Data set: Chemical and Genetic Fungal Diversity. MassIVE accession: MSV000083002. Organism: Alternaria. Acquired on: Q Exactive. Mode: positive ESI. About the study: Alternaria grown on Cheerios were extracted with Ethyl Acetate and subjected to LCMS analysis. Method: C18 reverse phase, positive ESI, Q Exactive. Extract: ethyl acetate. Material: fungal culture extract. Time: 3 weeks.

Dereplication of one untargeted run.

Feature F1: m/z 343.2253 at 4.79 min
- Top: 189.163 [C14H21+], 343.225 [precursor]
- High: 95.049 [C6H7O+], 109.101 [C8H13+], 123.044 [C7H7O2+], 145.101 [C11H13+], 155.070 [C8H11O3+], 187.148 [C14H19+]
- Mid: 67.054 [C5H7+], 105.070 [C8H9+], 119.085 [C9H11+], 125.059 [C7H9O2+], 133.101 [C10H13+], 147.116 [C11H15+], 159.116 [C12H15+], 201.163 [C15H21+], 283.204 [C20H27O+ loss of C2H4O2], 293.189 [C21H25O+ loss of CH6O2], 311.199 [C21H27O2+ loss of CH4O], 325.214 [C22H29O2+ loss of H2O]
- Low: 81.033 [C5H5O+], 81.070 [C6H9+], 95.085 [C7H11+], 107.085 [C8H11+], 141.054 [C7H9O3+], 157.101 [C12H13+], 185.132 [C14H17+], 188.154, 190.166, 199.148 [C15H19+], 203.142 [C14H19O+], 209.132 [C16H17+], 225.127 [C16H17O+], 235.131 [C14H19O3+], 251.142, 265.194 [C20H25+ loss of C2H6O3]
Identity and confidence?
Composition C22H31O3+; not identified further. May be an in-source fragment. Estimated probability 1.00.

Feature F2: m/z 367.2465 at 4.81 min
- Top: 349.236 [C21H33O4+ loss of H2O]
- High: 81.070 [C6H9+], 95.085 [C7H11+], 109.101 [C8H13+], 123.044 [C7H7O2+], 141.054 [C7H9O3+], 209.189 [C14H25O+], 221.116 [C13H17O3+], 313.215 [C21H29O2+ loss of 3 H2O], 331.226 [C21H31O3+ loss of 2 H2O]
- Mid: 69.070 [C5H9+], 85.065 [C5H9O+], 93.070 [C7H9+], 95.049 [C6H7O+], 99.080 [C6H11O+], 107.085 [C8H11+], 119.085 [C9H11+], 121.101, 135.116 [C10H15+], 175.111 [C12H15O+], 185.096 [C13H13O+], 191.179 [C14H23+], 203.106, 211.111, 213.127, 225.127, 251.163 [C15H23O3+], 285.220 [C20H29O+ loss of CH6O4], 295.205 [C21H27O+ loss of H8O4], 350.239
- Low: 67.054 [C5H7+], 133.101 [C10H13+], 157.101 [C12H13+], 183.080 [C13H11O+], 199.111 [C14H15O+], 207.174 [C14H23O+]
Identity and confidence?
Composition C21H35O5+; not identified further. Likely class: Prenol lipids. Estimated probability 1.00.

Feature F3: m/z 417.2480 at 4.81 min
- Top: 134.096 [C9H12N+]
- High: 143.081 [C6H11N2O2+]
- Mid: 58.065 [C3H8N+], 115.086 [C5H11N2O+], 219.112 [C12H15N2O2+], 238.154 [C12H20N3O2+], 304.165 [C16H22N3O3+]
- Low: 135.099, 162.091 [C10H12NO+], 171.149, 180.101, 210.159, 247.180, 256.165 [C12H22N3O3+], 314.185 [C18H24N3O2+], 329.185 [C19H25N2O3+ loss of C3H8N2O], 417.248 [precursor]
What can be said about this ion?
Ion C22H33N4O4+, likely [M+H]+ of C22H32N4O4; structure open. Likely class: Carboxylic acids and derivatives. Estimated probability 1.00.
Ranked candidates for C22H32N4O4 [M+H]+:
  CC(C)CC1N=C(O)C(C)N(C)C(=O)CN=C(O)C(Cc2ccccc2)N(C)C1=O: 14%
  CC(C)CC1NC(=O)C(Cc2ccccc2)N(C)C(=O)CNC(=O)C(C)N(C)C1=O (in silico): 3%
  not listed: 83%

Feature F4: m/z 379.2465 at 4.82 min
- Top: 123.044 [C7H7O2+], 189.163 [C14H21+], 343.225 [C22H31O3+ loss of 2 H2O]
- High: 95.049 [C6H7O+], 109.101 [C8H13+], 121.101, 155.070 [C8H11O3+], 187.147 [C14H19+], 311.200 [C21H27O2+ loss of CH8O3], 361.236 [C22H33O4+ loss of H2O]
- Mid: 81.070 [C6H9+], 95.085 [C7H11+], 105.070 [C8H9+], 107.085 [C8H11+], 119.085 [C9H11+], 125.059 [C7H9O2+], 127.111 [C8H15O+], 133.101 [C10H13+], 145.101 [C11H13+], 147.116 [C11H15+], 203.106 [C13H15O2+], 203.143 [C14H19O+], 225.127, 231.137 [C15H19O2+], 235.132 [C14H19O3+], 243.138, 257.152, 263.163 [C16H23O3+], 283.204 [C20H27O+ loss of C2H8O4], 293.189 [C21H25O+ loss of CH10O4], 325.214 [C22H29O2+ loss of 3 H2O], 329.210 [C21H29O3+ loss of CH6O2], 344.229
- Low: 159.116 [C12H15+], 171.116 [C13H15+], 207.174 [C14H23O+]
What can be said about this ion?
Composition C22H35O5+; not identified further. Likely class: Prenol lipids. Estimated probability 1.00.

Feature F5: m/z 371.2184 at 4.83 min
- Top: 371.218 [precursor]
- Mid: 163.036 [C7H8NaO3+], 231.171 [C14H24NaO+]
- Low: 97.101 [C7H13+], 129.054 [C6H9O3+], 147.065, 164.039, 232.175
What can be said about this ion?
Ion C21H32NaO4+, likely [M+Na]+ of C21H32O4; structure open. Estimated probability 0.91.
Ranked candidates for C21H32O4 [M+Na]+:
  ACTG toxin B, CC(C)=CCC=C(C)C1CCC(C)(O)C1CC1=C(O)CCC(O)C1=O: 4%
  CC(C)=CCCC(C)C1(O)CCC2(C)OC3=C(CC21)C(=O)C(O)CC3: 4%
  Tricycloalternarene I, CC(C)=CCCC(C)(O)C1CCC2(C)OC3=C(CC12)C(=O)C(O)CC3: 4%
  not listed: 88%

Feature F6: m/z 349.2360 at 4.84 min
- Top: 349.236 [precursor]
- High: 81.070 [C6H9+], 109.101 [C8H13+], 123.044 [C7H7O2+], 209.189 [C14H25O+], 221.116 [C13H17O3+], 313.215 [C21H29O2+ loss of 2 H2O], 331.225 [C21H31O3+ loss of H2O]
- Mid: 85.065 [C5H9O+], 95.049 [C6H7O+], 95.085 [C7H11+], 99.080 [C6H11O+], 107.085 [C8H11+], 121.101, 135.116 [C10H15+], 141.054 [C7H9O3+], 185.096 [C13H13O+], 203.106 [C13H15O2+], 251.163 [C15H23O3+ loss of C6H10O], 295.205 [C21H27O+ loss of 3 H2O]
- Low: 67.054 [C5H7+], 69.070 [C5H9+], 93.070 [C7H9+], 119.085 [C9H11+], 143.085 [C11H11+], 159.080 [C11H11O+], 161.095 [C11H13O+], 175.111 [C12H15O+], 183.080 [C13H11O+], 191.179 [C14H23+], 211.111, 213.127, 215.142 [C15H19O+], 225.127, 233.153 [C15H21O2+], 285.221 [C20H29O+ loss of CH2O2 + H2O]
Identity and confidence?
Composition C21H33O4+; not identified further. Likely class: Prenol lipids. Estimated probability 1.00.

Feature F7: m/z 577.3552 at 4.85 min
- Top: 365.203, 474.292 [C24H41N3NaO5+]
- High: 577.355 [precursor]
- Mid: 100.112 [C6H14N+], 251.136 [C11H20N2NaO3+], 252.120 [C11H19NNaO4+], 376.219 [C18H31N3NaO4+], 430.302 [C23H41N3NaO3+], 475.295, 492.303 [C24H43N3NaO6+ loss of C4H7NO]
- Low: 184.133, 212.127 [C11H18NO3+], 224.164, 234.110, 319.198 [C16H28N2NaO3+], 366.207
Identity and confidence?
Ion C28H50N4NaO7+, likely [M+Na]+ of C28H50N4O7; structure open. Estimated probability 0.94.

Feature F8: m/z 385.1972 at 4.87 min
- Top: 385.197 [precursor]
- High: 245.150 [C14H22NaO2+]
- Low: 137.057, 163.036 [C7H8NaO3+], 229.156, 231.135 [C13H20NaO2+], 246.154
Which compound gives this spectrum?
Composition C21H30NaO5+; not identified further. Estimated probability 0.95.
Ranked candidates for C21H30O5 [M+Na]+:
  Talarolutin A, CC1CC(=O)C2=C(O1)OC1(C)CCC3C(C)(C)C(O)CC(=O)C3(C)C1C2: 6%
  CC1CC(=O)C2=C(O1)OC1(C)CCC3(O)C(C)(C)CCC(=O)C3(C)C1C2: 4%
  not listed: 90%

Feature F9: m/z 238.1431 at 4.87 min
- Top: 178.122 [C11H16NO+ loss of C2H4O2], 198.112 [C10H16NO3+ loss of C3H4], 238.143 [precursor]
- Low: 109.064, 125.023, 137.096, 142.050, 153.091 [C9H13O2+ loss of C4H7NO], 179.126, 181.085 [C10H13O3+ loss of C3H7N], 197.080
What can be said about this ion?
Composition C13H20NO3+; not identified further. Estimated probability 1.00.

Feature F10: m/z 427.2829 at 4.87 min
- Top: 267.174 [C19H23O+]
- High: 85.065 [C5H9O+], 113.059 [C6H9O2+], 249.163 [C19H21+], 409.272 [C27H37O3+ loss of H2O], 427.282 [precursor]
- Mid: 67.054 [C5H7+], 95.085 [C7H11+], 107.085 [C8H11+], 123.080 [C8H11O+], 143.085 [C11H11+], 145.101 [C11H13+], 157.101 [C12H13+], 159.116 [C12H15+], 171.116 [C13H15+], 209.132 [C16H17+], 229.158 [C16H21O+], 268.177, 285.184 [C19H25O2+], 287.161, 297.220 [C21H29O+], 313.215 [C21H29O2+], 391.262 [C27H35O2+ loss of 2 H2O], 410.276
- Low: 81.070 [C6H9+], 93.070 [C7H9+], 95.049 [C6H7O+], 109.064 [C7H9O+], 119.085 [C9H11+], 121.064 [C8H9O+], 121.101, 133.101 [C10H13+], 183.116 [C14H15+], 187.148 [C14H19+], 197.132 [C15H17+], 295.204 [C21H27O+]
What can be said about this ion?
Composition C27H39O4+; not identified further. Likely class: Steroids and steroid derivatives. Estimated probability 0.99.

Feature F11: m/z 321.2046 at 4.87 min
- Top: 163.111 [C11H15O+], 207.065 [C11H11O4+]
- High: 95.049 [C6H7O+], 109.065 [C7H9O+], 123.044 [C7H7O2+], 137.059 [C8H9O2+], 161.096 [C11H13O+], 181.122 [C11H17O2+], 267.137, 285.148, 303.158
- Mid: 81.070 [C6H9+], 85.065 [C5H9O+], 93.070 [C7H9+], 95.085 [C7H11+], 97.065 [C6H9O+], 119.085 [C9H11+], 121.064 [C8H9O+], 121.101, 133.101 [C10H13+], 141.054 [C7H9O3+], 145.101 [C11H13+], 175.111 [C12H15O+], 179.106 [C11H15O2+], 225.127 [C16H17O+ loss of C3H12O3], 239.142 [C17H19O+ loss of C2H10O3], 243.137 [C16H19O2+ loss of C3H10O2], 249.127, 257.153 [C17H21O2+ loss of C2H8O2], 271.168 [C18H23O2+ loss of CH6O2], 275.127, 321.205 [precursor]
- Low: 107.085 [C8H11+], 143.085 [C11H11+], 147.116 [C11H15+], 231.065
What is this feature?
Composition C19H29O4+; not identified further. Estimated probability 1.00.

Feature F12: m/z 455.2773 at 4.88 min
- Top: 455.280 [precursor]
- Mid: 69.070 [C5H9+], 71.049 [C4H7O+], 81.070 [C6H9+], 83.085 [C6H11+], 93.070 [C7H9+], 95.085 [C7H11+], 97.065 [C6H9O+], 107.085 [C8H11+], 109.101 [C8H13+], 111.080 [C7H11O+], 119.085 [C9H11+], 121.101, 123.116 [C9H15+], 145.101 [C11H13+], 173.096 [C12H13O+], 189.091 [C12H13O2+], 281.153 [C19H21O2+], 283.169 [C19H23O2+], 419.258 [C28H35O3+ loss of 2 H2O], 437.268 [C28H37O4+ loss of H2O]
- Low: 100.112, 109.065 [C7H9O+], 131.085 [C10H11+], 133.101 [C10H13+], 135.116 [C10H15+], 139.111 [C9H15O+], 159.116 [C12H15+], 173.132 [C13H17+], 185.132 [C14H17+], 187.148 [C14H19+], 211.112 [C15H15O+], 213.128 [C15H17O+], 225.127 [C16H17O+], 265.158 [C19H21O+], 311.199 [C21H27O2+]
Which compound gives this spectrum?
Composition C28H39O5+; not identified further. Estimated probability 0.97.

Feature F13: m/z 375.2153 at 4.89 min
- Top: 85.028 [C4H5O2+], 123.044 [C7H7O2+], 145.101 [C11H13+], 187.148 [C14H19+], 375.215 [precursor]
- High: 95.049 [C6H7O+], 95.085 [C7H11+], 107.085 [C8H11+], 147.116 [C11H15+], 153.054 [C8H9O3+], 157.101 [C12H13+], 159.116 [C12H15+], 173.132 [C13H17+], 185.132 [C14H17+], 201.127 [C14H17O+], 203.142 [C14H19O+], 279.174 [C20H23O+ loss of C2H8O4], 297.184 [C20H25O2+ loss of C2H6O3], 307.168 [C21H23O2+ loss of CH8O3], 325.179 [C21H25O3+ loss of CH6O2], 357.205 [C22H29O4+ loss of H2O]
- Mid: 81.070 [C6H9+], 105.070 [C8H9+], 109.101 [C8H13+], 119.085 [C9H11+], 121.101, 133.101 [C10H13+], 155.070 [C8H11O3+], 173.096 [C12H13O+], 175.111 [C12H15O+], 195.116 [C15H15+], 201.090 [C13H13O2+], 213.127 [C15H17O+], 215.142 [C15H19O+], 329.210 [C21H29O3+ loss of CH2O2], 339.195 [C22H27O3+ loss of 2 H2O]
Best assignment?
Composition C22H31O5+; not identified further. Likely class: Prenol lipids. Estimated probability 1.00.

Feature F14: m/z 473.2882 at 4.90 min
- Top: 71.049 [C4H7O+], 473.291 [precursor]
- High: 69.070 [C5H9+], 81.070 [C6H9+], 83.085 [C6H11+], 95.085 [C7H11+], 107.085 [C8H11+], 109.101 [C8H13+], 111.080 [C7H11O+], 121.101, 455.279 [C28H39O5+ loss of H2O]
- Mid: 71.085 [C5H11+], 93.070 [C7H9+], 95.049 [C6H7O+], 97.064 [C6H9O+], 99.080 [C6H11O+], 109.064 [C7H9O+], 119.085 [C9H11+], 123.116 [C9H15+], 129.091 [C7H13O2+], 133.101 [C10H13+], 135.116 [C10H15+], 145.101 [C11H13+], 147.117 [C11H15+], 157.101 [C12H13+], 159.117 [C12H15+], 161.096 [C11H13O+], 165.127 [C11H17O+], 173.096 [C12H13O+], 189.091 [C12H13O2+], 253.157 [C18H21O+], 273.112, 283.170, 339.193, 367.188, 437.272
Best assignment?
Composition C28H41O6+; not identified further. Estimated probability 0.95.

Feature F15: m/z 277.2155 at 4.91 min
- Top: 277.215 [precursor]
- High: 95.085 [C7H11+], 109.101 [C8H13+], 121.101
- Mid: 67.054 [C5H7+], 69.070 [C5H9+], 79.054 [C6H7+], 81.070 [C6H9+], 93.070 [C7H9+], 105.070 [C8H9+], 107.085 [C8H11+], 119.085 [C9H11+], 131.085 [C10H11+], 133.101 [C10H13+], 135.116 [C10H15+], 147.116 [C11H15+], 149.096 [C10H13O+], 149.132 [C11H17+], 231.065, 241.194 [C18H25+ loss of 2 H2O], 259.059, 259.205 [C18H27O+ loss of H2O]
- Low: 91.054 [C7H7+], 111.044 [C6H7O2+], 123.116 [C9H15+], 145.101 [C11H13+], 161.132 [C12H17+], 163.111 [C11H15O+], 163.148 [C12H19+], 167.106 [C10H15O2+], 171.116, 175.147 [C13H19+], 203.070, 207.137 [C13H19O2+ loss of C5H10], 217.194 [C16H25+ loss of C2H4O2], 221.152 [C14H21O2+ loss of C4H8]
Identity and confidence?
Composition C18H29O2+; not identified further. Likely class: Fatty Acyls. Estimated probability 1.00.

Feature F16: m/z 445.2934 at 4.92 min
- Top: 409.272 [C27H37O3+ loss of 2 H2O]
- High: 427.283 [C27H39O4+ loss of H2O], 445.293 [precursor]
- Mid: 85.065 [C5H9O+], 113.059 [C6H9O2+], 267.173 [C19H23O+], 285.184 [C19H25O2+], 313.215 [C21H29O2+], 391.262 [C27H35O2+ loss of 3 H2O], 410.276, 426.271
- Low: 67.054 [C5H7+], 95.049 [C6H7O+], 95.085 [C7H11+], 97.065 [C6H9O+], 107.085 [C8H11+], 109.065 [C7H9O+], 119.085 [C9H11+], 121.064 [C8H9O+], 123.080 [C8H11O+], 137.096 [C9H13O+], 145.101 [C11H13+], 147.116 [C11H15+], 159.116 [C12H15+], 165.091 [C10H13O2+], 179.106 [C11H15O2+], 203.143 [C14H19O+], 229.158 [C16H21O+], 249.163, 295.204 [C21H27O+], 297.220 [C21H29O+], 341.210 [C22H29O3+], 369.241 [C24H33O3+ loss of C3H8O2], 408.260, 427.058, 428.287
Best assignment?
Composition C27H41O5+; not identified further. Estimated probability 1.00.

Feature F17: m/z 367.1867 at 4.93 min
- Top: 367.187 [precursor]
- Mid: 163.036 [C7H8NaO3+], 227.140 [C14H20NaO+]
- Low: 69.070 [C5H9+], 81.070 [C6H9+], 85.065 [C5H9O+], 93.070 [C7H9+], 95.049 [C6H7O+], 95.085 [C7H11+], 99.080 [C6H11O+], 105.070, 107.085 [C8H11+], 109.101 [C8H13+], 119.085 [C9H11+], 121.101, 123.044 [C7H7O2+], 133.101 [C10H13+], 135.117 [C10H15+], 141.054 [C7H9O3+], 145.101, 159.117, 164.039, 185.096, 190.167, 203.106 [C13H15O2+], 209.190, 221.116 [C13H17O3+], 228.144, 312.203, 313.213, 330.212, 331.225, 348.224, 349.237
Best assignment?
Ion C21H28NaO4+, likely [M+Na]+ of C21H28O4; structure open. Estimated probability 0.96.
Ranked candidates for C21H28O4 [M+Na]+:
  CC1CC2=C(CC3C(C)(CCC4C(C)(C)C=CC(=O)C43C)O2)C(=O)O1: 4%
  CC1CC(=O)C2=C(O1)OC1(C)CCC3C(C)(C)C=CC(=O)C3(C)C1C2: 4%
  CC(C=O)=CCCC(C)C1=CCC2(C)OC3=C(CC12)C(=O)CCC3O: 3%
  not listed: 89%

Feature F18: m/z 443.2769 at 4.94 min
- Top: 407.256 [C27H35O3+ loss of 2 H2O], 425.267 [C27H37O4+ loss of H2O]
- High: 85.065 [C5H9O+], 283.168 [C19H23O2+], 367.225 [C24H31O3+ loss of C3H8O2], 443.277 [precursor]
- Mid: 95.049 [C6H7O+], 95.085 [C7H11+], 109.065 [C7H9O+], 113.059 [C6H9O2+], 121.064 [C8H9O+], 123.080 [C8H11O+], 145.101 [C11H13+], 173.096 [C12H13O+], 227.142 [C16H19O+], 245.153 [C16H21O2+], 265.159 [C19H21O+], 311.199 [C21H27O2+], 313.215 [C21H29O2+], 389.246 [C27H33O2+ loss of 3 H2O], 408.260, 426.270
- Low: 67.055 [C5H7+], 81.071 [C6H9+], 97.065 [C6H9O+], 107.085 [C8H11+], 137.096 [C9H13O+], 159.116 [C12H15+], 173.132 [C13H17+], 201.127 [C14H17O+], 217.158 [C15H21O+], 284.172, 293.190 [C21H25O+], 295.205 [C21H27O+], 329.174 [C20H25O4+], 357.169 [C21H25O5+ loss of C6H14]
Annotation?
Composition C27H39O5+; not identified further. Estimated probability 1.00.
